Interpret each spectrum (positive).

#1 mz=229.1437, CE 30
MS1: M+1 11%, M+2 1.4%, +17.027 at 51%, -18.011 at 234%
133.1013 100 C10H13+ loss of C2H8O4
151.1119 90 C10H15O+ loss of C2H6O3
211.1332 85 C12H19O3+ loss of H2O
193.1227 61 C12H17O2+ loss of 2 H2O
155.0705 31 C8H11O3+ loss of C4H10O
147.1171 25 C11H15+ loss of CH6O4
175.1120 17 C12H15O+ loss of 3 H2O
69.0702 9 C5H9+
131.0862 9 C10H11+ loss of C2H10O4
137.0600 8
91.0545 8 C7H7+
165.1279 7 C11H17O+ loss of CH2O2 + H2O
93.0700 7 C7H9+
107.0859 6 C8H11+
109.0651 5 C7H9O+
105.0703 5 C8H9+
151.0756 5 C9H11O2+ loss of C3H10O2
85.0650 5 C5H9O+
81.0701 5 C6H9+
Call: Composition C12H21O4+; not identified further. Confidence 1.00. Eluted at 233 s.

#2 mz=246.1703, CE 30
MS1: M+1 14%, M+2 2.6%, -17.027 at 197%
211.1332 100 C12H19O3+ loss of H2O + NH3
193.1224 36 C12H17O2+ loss of 2 H2O + NH3
151.1118 31 C10H15O+ loss of C2H9NO3
133.1013 24 C10H13+
200.0379 10
213.9039 10
155.0704 10
229.1432 9 C12H21O4+ loss of NH3
175.1122 7 C12H15O+ loss of H9NO3
147.1167 6 C11H15+ loss of CH9NO4
Call: Composition C12H24NO4+; not identified further. Confidence 1.00. Eluted at 233 s.

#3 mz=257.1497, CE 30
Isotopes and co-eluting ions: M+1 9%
112.0758 100 C6H10NO+
140.0708 77 C7H10NO2+
70.0653 29 C4H8N+
125.0710 9 C6H9N2O+
240.0876 4
211.1440 3
257.1494 3 precursor
Call: Composition C12H21N2O4+; not identified further. Confidence 1.00. Eluted at 235 s.

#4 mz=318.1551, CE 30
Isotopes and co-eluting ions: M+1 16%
121.0649 100 C8H9O+
85.0285 98 C4H5O2+
145.0498 59 C6H9O4+
127.0393 29 C6H7O3+
187.0758 22 C12H11O2+
97.0286 20 C5H5O2+
205.0856 17 C12H13O3+
163.0605 10 C6H11O5+
229.0866 10 C14H13O3+ loss of H11NO4
91.0392 10 C3H7O3+
109.0286 9 C6H5O2+
247.0967 9 C14H15O4+ loss of H9NO3
69.0338 8 C4H5O+
128.1073 7
61.0289 7 C2H5O2+
156.1028 7 C8H14NO2+
265.1076 6 C14H17O5+ loss of 2 H2O + NH3
99.0442 3
Call: Composition C14H24NO7+; not identified further. Confidence 1.00. Eluted at 243 s.

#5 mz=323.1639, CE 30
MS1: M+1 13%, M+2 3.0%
84.0809 100 C5H10N+
164.0741 60 C6H14NO2S+
323.1637 49 precursor
123.1170 4
81.0700 3
95.0856 3
Call: Level 4: C13H26N2O5S | [M+H]+. Eluted at 245 s.

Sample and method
Species: Arabidopsis thaliana
Mass spectrometer: Thermo Q Exactive HF hybrid Orbitrap
Method: HILIC amide, positive mode
Material: plant tissue
Project: Arabidopsis Nit1 knockout metabolomics
